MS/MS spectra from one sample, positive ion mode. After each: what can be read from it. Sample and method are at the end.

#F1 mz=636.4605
628.4973,"0.06";584.5899,"0.06";554.0453,"0.05";495.4427,"1.00";426.6813,"0.06";
282.7685,"0.06";217.1367,"0.08";133.8834,"0.06";123.1171,"0.09" <C9H15+>;109.1016,"0.06" <C8H13+>;
95.0857,"0.12" <C7H11+>;86.0962,"0.07";81.0697,"0.06" <C6H9+>
Annotation: [M+H]+ of PE 28:0, C33H66NO8P (rule-based lipid annotation). Retention time: 222 s.

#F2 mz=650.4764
585.6462,"0.05";509.4581,"1.00";434.7129,"0.05";304.7167,"0.05";251.0594,"0.06";
127.8458,"0.05";123.1172,"0.05" <C9H15+>;109.1008,"0.08" <C8H13+>;95.0854,"0.19" <C7H11+>;81.0696,"0.13" <C6H9+>
Annotation: [M+H]+ of PE 29:0, C34H68NO8P (rule-based lipid annotation). Only the total of carbons and double bonds is known. Retention time: 227 s.

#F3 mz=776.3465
749.8757,"0.05";574.2551,"0.12" <C32H36N3O7+>;565.6079,"0.05";546.2590,"0.07";535.8699,"0.06";
411.1900,"0.85" <C23H27N2O5+>;383.1951,"0.23";366.1687,"0.15" <C22H24NO4+>;340.1516,"0.10" <C16H18N7O2+>;294.1484,"0.06" <C19H20NO2+>;
233.1279,"0.06" <C13H17N2O2+>;225.1241,"0.18" <C11H17N2O3+>;213.2168,"0.05";203.1031,"1.00";197.1289,"0.20" <C10H17N2O2+>;
185.0917,"0.05" <C8H13N2O3+>;160.1792,"0.04";159.0766,"0.24" <C6H11N2O3+>;136.0757,"0.23" <C8H10NO+>;120.0415,"0.03";
117.1191,"0.04";93.8968,"0.03"
Annotation: Likely formula C35H49N7O13 ([M+H]+, ion C35H50N7O13+). Likely class: Polypeptides. Confidence 0.96. Retention time: 228 s.

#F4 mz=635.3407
427.2550,"0.08" <C20H35N4O6+>;419.2290,"0.05" <C21H31N4O5+>;391.2349,"0.04";314.1711,"1.00" <C14H24N3O5+>;296.1607,"0.10" <C14H22N3O4+>;
217.1184,"0.36";211.1438,"0.03";199.1078,"0.03";195.1127,"0.02";183.1492,"0.04" <C10H19N2O+>;
126.0550,"0.03";98.0599,"0.04";86.0963,"0.11" <C5H12N+>
Annotation: Likely formula C30H46N6O9 ([M+H]+, ion C30H47N6O9+). Likely class: Polypeptides. Confidence 0.94. Retention time: 230 s.
Candidates for C30H46N6O9 [M+H]+, with the chance of each: CC(C)CC(NC(=O)C1CCCN1C(=O)C1CCC(=O)N1)C(=O)N1CCCC1C(=O)N1CCCC1C(=O)NC(C(=O)O)C(C)O (in silico): 13%; CCC(C)C(NC(=O)C1CCCN1C(=O)C1CCC(=O)N1)C(=O)N1CCCC1C(=O)N1CCCC1C(=O)NC(C(=O)O)C(C)O (in silico): 3%; something else: 84%

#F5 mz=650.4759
509.4583,"1.00";444.3867,"0.05";123.1170,"0.05" <C9H15+>;109.1010,"0.14" <C8H13+>;97.1015,"0.06" <C7H13+>;
95.0855,"0.14" <C7H11+>;81.0699,"0.09" <C6H9+>
Annotation: phosphatidylethanolamine; PE 29:0; C34H68NO8P; [M+H]+. Retention time: 231 s.

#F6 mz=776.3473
648.3047,"0.10" <C34H42N5O8+>;546.2604,"0.12";411.1893,"0.97";383.1949,"0.22";366.1666,"0.14";
230.1148,"0.27" <C10H12N7+>;225.1237,"0.12" <C11H17N2O3+>;203.1031,"1.00";197.1286,"0.22" <C10H17N2O2+>;162.9429,"0.08";
159.0763,"0.21" <C6H11N2O3+>;145.0045,"0.08";136.0758,"0.31" <C8H10NO+>;128.9703,"0.06"
Annotation: Likely formula C35H49N7O13 ([M+H]+, ion C35H50N7O13+). Likely class: Polypeptides. Confidence 0.94. Retention time: 232 s.

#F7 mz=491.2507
263.1391,"1.00" <C14H19N2O3+>;229.1184,"0.05" <C10H17N2O4+>;201.1231,"0.11" <C9H17N2O3+>;166.0862,"0.04";102.0544,"0.02";
72.0804,"0.12" <C4H10N+>;70.0648,"0.75" <C4H8N+>
Annotation: Composition C24H35N4O7+; not identified further. Likely class: Carboxylic acids and derivatives. Confidence 1.00. Retention time: 234 s.

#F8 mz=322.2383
322.2389,"0.27" <C19H32NO3+ precursor>;230.1759,"0.22";212.1647,"0.03";146.0198,"0.03";135.8925,"0.02";
91.0541,"1.00" <C7H7+>
Annotation: Composition C19H32NO3+; not identified further. Likely class: Benzene and substituted derivatives. Confidence 1.00. Retention time: 243 s.

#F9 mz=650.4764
530.0181,"0.06";509.4585,"1.00";322.3997,"0.06";156.0100,"0.05";109.1013,"0.12" <C8H13+>;
97.1206,"0.05";95.0854,"0.18" <C7H11+>;83.0856,"0.06" <C6H11+>;81.0698,"0.12" <C6H9+>
Annotation: PE 29:0, C34H68NO8P, [M+H]+; phosphatidylethanolamine by its class-specific fragments. Retention time: 245 s.

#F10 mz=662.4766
523.5536,"0.09";523.4736,"1.00" <C33H63O4+>;258.9319,"0.05";198.8559,"0.05";193.2349,"0.05";
109.1016,"0.08" <C8H13+>;95.0856,"0.18" <C7H11+>;81.0702,"0.11" <C6H9+>
Annotation: Composition C35H69NO8P+; not identified further. Likely class: Glycerophospholipids. Confidence 0.95. Retention time: 246 s.

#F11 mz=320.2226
320.2237,"0.12" <C19H30NO3+ precursor>;279.0859,"0.06";228.1608,"0.17";185.1171,"0.13" <C10H17O3+>;136.0620,"0.09";
122.0746,"0.07";121.1003,"0.09" <C9H13+>;91.0542,"1.00" <C7H7+>;61.9538,"0.06"
Annotation: Composition C19H30NO3+; not identified further. Confidence 1.00. Retention time: 246 s.

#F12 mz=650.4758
509.4584,"1.00";249.7599,"0.05";198.7955,"0.05";181.1811,"0.06";123.1169,"0.06" <C9H15+>;
109.1017,"0.07" <C8H13+>;104.0924,"0.04";97.1009,"0.05" <C7H13+>;95.0854,"0.19" <C7H11+>;81.0698,"0.14" <C6H9+>
Annotation: phosphatidylethanolamine; PE 29:0; C34H68NO8P; [M+H]+. Retention time: 251 s.

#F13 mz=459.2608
360.1929,"0.27";311.9419,"0.02";263.1398,"0.44" <C14H19N2O3+>;197.1289,"0.25" <C10H17N2O2+>;169.1337,"0.36" <C9H17N2O+>;
126.0549,"0.07" <C6H8NO2+>;98.0599,"0.10" <C5H8NO+>;72.0806,"0.11" <C4H10N+>;70.0650,"1.00" <C4H8N+>
Annotation: Likely formula C24H34N4O5 ([M+H]+, ion C24H35N4O5+). Likely class: Polypeptides. Confidence 0.98. Retention time: 252 s.
Candidates for C24H34N4O5 [M+H]+, with the chance of each: CC(C)C(N)C(=O)N1CCCC1C(=O)N1CCCC1C(=O)NC(Cc1ccccc1)C(=O)O (in silico): 22%; something else: 78%

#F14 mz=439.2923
326.2079,"0.36" <C16H28N3O4+>;229.1549,"0.50" <C11H21N2O3+>;211.1441,"0.20" <C11H19N2O2+>;183.1491,"0.30" <C10H19N2O+>;129.1017,"0.03";
126.0544,"0.06" <C6H8NO2+>;98.0597,"0.13" <C5H8NO+>;86.0961,"0.18" <C5H12N+>;70.0648,"1.00" <C4H8N+>
Annotation: Likely formula C22H38N4O5 ([M+H]+, ion C22H39N4O5+). Likely class: Polypeptides. Confidence 1.00. Retention time: 252 s.
Candidates for C22H38N4O5 [M+H]+, with the chance of each: CC(C)CC(N)C(=O)N1CCCC1C(=O)N1CCCC1C(=O)NC(CC(C)C)C(=O)O: 4%; CCC(C)C(NC(=O)C1CCCN1C(=O)C1CCCN1C(=O)C(N)CC(C)C)C(=O)O (in silico): 4%; CCC(C)C(N)C(=O)N1CCCC1C(=O)N1CCCC1C(=O)NC(C(=O)O)C(C)CC (in silico): 3%; CCC(C)C(N)C(=O)N1CCCC1C(=O)N1CCCC1C(=O)NC(CC(C)C)C(=O)O (in silico): 3%; something else: 86%

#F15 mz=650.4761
524.3519,"0.05";509.4581,"1.00";439.4122,"0.04";223.1963,"0.04";149.9009,"0.05";
109.1013,"0.09" <C8H13+>;95.0855,"0.14" <C7H11+>;93.0642,"0.04";81.0698,"0.11" <C6H9+>
Annotation: Lipid: PE 29:0 (C34H68NO8P, [M+H]+). Only the total of carbons and double bonds is known. Retention time: 255 s.

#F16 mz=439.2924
326.2089,"0.38";316.2291,"0.02";307.1834,"0.02";285.9164,"0.02";229.1802,"0.03";
229.1556,"0.48";211.1449,"0.21" <C11H19N2O2+>;183.1497,"0.30" <C10H19N2O+>;126.0552,"0.07" <C6H8NO2+>;98.0601,"0.12" <C5H8NO+>;
86.0963,"0.19" <C5H12N+>;70.0650,"1.00" <C4H8N+>
Annotation: Likely formula C22H38N4O5 ([M+H]+, ion C22H39N4O5+). Likely class: Polypeptides. Confidence 1.00. Retention time: 256 s.
Candidates for C22H38N4O5 [M+H]+, with the chance of each: CC(C)CC(N)C(=O)N1CCCC1C(=O)N1CCCC1C(=O)NC(CC(C)C)C(=O)O: 4%; CCC(C)C(NC(=O)C1CCCN1C(=O)C1CCCN1C(=O)C(N)CC(C)C)C(=O)O (in silico): 4%; CCC(C)C(N)C(=O)N1CCCC1C(=O)N1CCCC1C(=O)NC(C(=O)O)C(C)CC (in silico): 3%; CCC(C)C(N)C(=O)N1CCCC1C(=O)N1CCCC1C(=O)NC(CC(C)C)C(=O)O (in silico): 3%; something else: 86%

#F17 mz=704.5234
683.8077,"0.02";563.5143,"1.00" <C33H72O4P+>;503.4865,"0.02";388.8665,"0.02";294.2818,"0.04";
139.1503,"0.02";135.1185,"0.05";123.1181,"0.03";121.1028,"0.05";109.1026,"0.07";
104.9975,"0.02";97.1023,"0.04";95.0869,"0.15";93.0707,"0.02";85.1017,"0.03";
83.0867,"0.06";81.0710,"0.11"
Annotation: Composition C38H75NO8P+; not identified further. Likely class: Glycerophospholipids. Confidence 0.91. Retention time: 258 s.

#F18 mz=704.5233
563.5143,"1.00" <C33H72O4P+>;384.7339,"0.02";357.9880,"0.02";326.3058,"0.02";325.2767,"0.03";
294.2847,"0.03";135.1181,"0.04";123.1181,"0.03";121.1029,"0.03";109.1027,"0.07";
97.1021,"0.04";95.0868,"0.14";85.1023,"0.03";83.0866,"0.06";81.0710,"0.10"
Annotation: Composition C38H75NO8P+; not identified further. Likely class: Glycerophospholipids. Confidence 0.91. Retention time: 261 s.

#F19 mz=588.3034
440.0264,"0.06";366.7095,"0.05";344.1834,"1.00";245.1298,"0.10";229.1185,"0.22" <C10H17N2O4+>;
227.1033,"0.64" <C10H15N2O4+>;217.1338,"0.27" <C13H17N2O+>;216.9344,"0.05";199.1080,"0.38" <C9H15N2O3+>;177.1526,"0.05";
163.9749,"0.05";83.9413,"0.05";82.0006,"0.05"
Annotation: Likely formula C29H41N5O8 ([M+H]+, ion C29H42N5O8+). Likely class: Polypeptides. Confidence 0.95. Retention time: 264 s.
Candidates for C29H41N5O8 [M+H]+, with the chance of each: CC(C)C(NC(=O)C(CCC(=O)O)NC(=O)C1CCCN1C(=O)C(Cc1ccccc1)NC(=O)C1CCCN1)C(=O)O (in silico): 18%; CC(C)C(NC(=O)C(CCC(=O)O)NC(=O)C1CCCN1C(=O)C1CCCN1C(=O)C(N)Cc1ccccc1)C(=O)O (in silico): 3%; something else: 79%

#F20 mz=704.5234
563.5149,"1.00" <C33H72O4P+>;325.2819,"0.04";313.2784,"0.05";294.2831,"0.03";135.1181,"0.03";
122.9683,"0.02";121.1027,"0.04";109.1026,"0.07";97.1023,"0.06";95.0868,"0.17";
83.0866,"0.08";81.0711,"0.11"
Annotation: Composition C38H75NO8P+; not identified further. Likely class: Glycerophospholipids. Confidence 0.91. Retention time: 265 s.

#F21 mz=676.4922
535.4714,"1.00" <C34H63O4+>;347.2220,"0.03";302.7651,"0.03";236.9287,"0.03";135.1167,"0.05" <C10H15+>;
123.1167,"0.06" <C9H15+>;121.1007,"0.06" <C9H13+>;109.1011,"0.08" <C8H13+>;97.1009,"0.05" <C7H13+>;95.0852,"0.11" <C7H11+>;
83.0854,"0.07" <C6H11+>;81.0695,"0.13" <C6H9+>
Annotation: Lipid: PE 31:1 (C36H70NO8P, [M+H]+). Sum composition; the individual chains are not resolved. Retention time: 266 s.

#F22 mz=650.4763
509.4587,"1.00";299.2584,"0.05" <C18H35O3+>;181.0513,"0.04";123.1166,"0.07" <C9H15+>;109.1014,"0.13" <C8H13+>;
95.0856,"0.21" <C7H11+>;81.0698,"0.12" <C6H9+>
Annotation: Fragments are those of a phosphatidylethanolamine. Mass fits PE 29:0, C34H68NO8P, as [M+H]+. Retention time: 269 s.

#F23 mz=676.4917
656.0490,"0.03";535.4714,"1.00" <C34H63O4+>;529.9283,"0.03";299.2595,"0.03";135.1163,"0.05" <C10H15+>;
125.0047,"0.03";121.1009,"0.03";111.1145,"0.03";109.1008,"0.08" <C8H13+>;97.1008,"0.04" <C7H13+>;
95.0853,"0.12" <C7H11+>;85.1006,"0.03";83.0849,"0.04" <C6H11+>;81.0694,"0.11" <C6H9+>
Annotation: Level 3: PE 31:1 | C36H70NO8P | [M+H]+. Retention time: 270 s.

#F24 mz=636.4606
495.4429,"1.00";355.7206,"0.06";111.9980,"0.05";109.1014,"0.09" <C8H13+>;97.1019,"0.05" <C7H13+>;
95.0854,"0.16" <C7H11+>;83.0856,"0.05" <C6H11+>;81.0695,"0.10" <C6H9+>;81.0635,"0.04"
Annotation: phosphatidylethanolamine; PE 28:0; C33H66NO8P; [M+H]+. Retention time: 274 s.

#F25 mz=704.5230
563.5143,"1.00" <C33H72O4P+>;325.2803,"0.02";313.2760,"0.03";294.2841,"0.04";251.2387,"0.02";
149.1334,"0.02";137.1340,"0.03";135.1186,"0.03";131.8728,"0.02";123.1177,"0.03";
109.1028,"0.08";97.1024,"0.05";95.0868,"0.14";85.1024,"0.02";83.0868,"0.06";
83.0816,"0.02";81.0710,"0.10"
Annotation: Composition C38H75NO8P+; not identified further. Likely class: Glycerophospholipids. Confidence 0.91. Retention time: 276 s.

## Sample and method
Sample origin: Escherichia coli
MS platform: Orbitrap ID-X
Sample metadata: extract: methanol pellet extraction; medium: M20; method: Orbitrap ID-X LC-MS/MS
Study: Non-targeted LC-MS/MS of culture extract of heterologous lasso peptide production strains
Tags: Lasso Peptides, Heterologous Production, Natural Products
